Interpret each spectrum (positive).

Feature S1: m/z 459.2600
s (20-100%) | 59.050 [C3H7O+]; 71.049 [C4H7O+]; 81.070 [C6H9+]; 83.086 [C6H11+]; 85.029 [C4H5O2+]; 85.065 [C5H9O+]; 93.070 [C7H9+]; 95.049 [C6H7O+]; 95.086 [C7H11+]; 97.065 [C6H9O+]; 97.101 [C7H13+]; 99.044 [C5H7O2+]; 107.086 [C8H11+]; 109.065 [C7H9O+]; 109.101 [C8H13+]; 119.086 [C9H11+]; 123.080; 125.096; 133.101 [C10H13+]; 143.107 [C8H15O2+]; 149.060 [C9H9O2+]; 151.112 [C10H15O+]; 163.112 [C11H15O+]; 189.112 [C9H17O4+]; 227.128 [C12H19O4+]; 253.143 [C14H21O4+]; 423.236 [C23H35O7+ loss of 2 H2O]; 425.253
Call: Composition C23H39O9+; not identified further. Eluted at 3.3 min.

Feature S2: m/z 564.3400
s (20-100%) | 55.055 [C4H7+]; 69.070 [C5H9+]; 83.086 [C6H11+]; 97.101 [C7H13+]; 107.086 [C8H11+]; 125.096; 143.071 [C7H11O3+]; 189.112 [C9H17O4+]; 227.128 [C12H19O4+]; 245.138 [C12H21O5+]; 341.196 [C18H29O6+]; 415.231 [C21H35O8+]
m (5-20%) | 67.055 [C5H7+]; 79.054 [C6H7+]; 81.070 [C6H9+]; 93.070 [C7H9+]; 95.085 [C7H11+]; 97.065 [C6H9O+]; 99.044 [C5H7O2+]; 109.101 [C8H13+]; 111.080 [C7H11O+]; 115.076 [C6H11O2+]; 143.107 [C8H15O2+]; 153.091 [C9H13O2+]; 171.102 [C9H15O3+]; 213.112 [C11H17O4+]; 359.207 [C18H31O7+]; 369.229 [C20H33O6+]
Call: C27H50NO11+; most likely C27H46O11 as [M+NH4]+. No structure assigned. Eluted at 3.3 min.

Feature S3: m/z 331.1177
s (20-100%) | 121.028 [C7H5O2+]; 149.060 [C9H9O2+]; 165.055 [C9H9O3+]
m (5-20%) | 105.034 [C7H5O+]; 150.063; 166.058
w (0-5%) | 95.086 [C7H11+]; 125.096
Call: C18H19O6+; most likely C18H18O6 as [M+H]+. No structure assigned. Likely class: Benzene and substituted derivatives. Eluted at 3.3 min.
Ranked candidates for C18H18O6 [M+H]+: O=C(OCCOCCOC(=O)c1ccc(O)cc1)c1ccccc1 (in silico) (0.15) | O=C(OCCOCCOC(=O)c1ccccc1O)c1ccccc1 (in silico) (0.03) | other (0.82)

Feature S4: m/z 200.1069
s (20-100%) | 200.107 [C13H14NO+ precursor]
m (5-20%) | 55.055 [C4H7+]; 57.034 [C3H5O+]; 57.070 [C4H9+]; 67.055 [C5H7+]; 69.070 [C5H9+]; 74.097; 81.070 [C6H9+]; 83.086; 93.070 [C7H9+]; 95.049 [C6H7O+]; 95.086 [C7H11+]; 97.065 [C6H9O+]; 106.065 [C7H8N+ loss of C6H6O]; 107.086 [C8H11+ loss of C5H3NO]; 108.044 [C6H6NO+ loss of C7H8]; 109.052 [C6H7NO+•]; 109.101; 111.080 [C7H11O+ loss of C6H3N]; 128.951; 135.081 [C9H11O+ loss of C4H3N]; 146.962
w (0-5%) | 71.049 [C4H7O+]; 79.054 [C6H7+]; 97.101; 99.044; 121.101; 123.080
Call: C13H14NO+; most likely C13H13NO as [M+H]+. No structure assigned. Likely class: Benzene and substituted derivatives. Eluted at 3.3 min.

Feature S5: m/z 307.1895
s (20-100%) | 107.086 [C8H11+]; 163.076 [C10H11O2+]; 205.123 [C13H17O2+]; 289.179 [C18H25O3+ loss of H2O]; 307.188 [C18H27O4+ precursor]
m (5-20%) | 57.070 [C4H9+]; 67.055 [C5H7+]; 71.086 [C5H11+]; 79.054 [C6H7+]; 81.070 [C6H9+]; 85.065 [C5H9O+]; 93.070 [C7H9+]; 95.086 [C7H11+]; 97.065 [C6H9O+]; 109.065 [C7H9O+]; 109.101 [C8H13+]; 125.096; 135.081 [C9H11O+]; 149.096 [C10H13O+]; 153.091 [C9H13O2+]; 163.112 [C11H15O+]; 171.102 [C9H15O3+]; 175.112 [C12H15O+]; 191.107 [C12H15O2+]; 206.126; 243.175 [C17H23O+ loss of CH2O2 + H2O]; 261.185 [C17H25O2+ loss of CH2O2]; 290.183
Call: Composition C18H27O4+; not identified further. Eluted at 3.3 min.

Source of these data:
Organism or sample type: Homo sapiens
Acquired on: Q Exactive
Time: day 4
Extract: ethanol-water (9:1)
Method: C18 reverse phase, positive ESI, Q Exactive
Material: oral cavity swab
Repository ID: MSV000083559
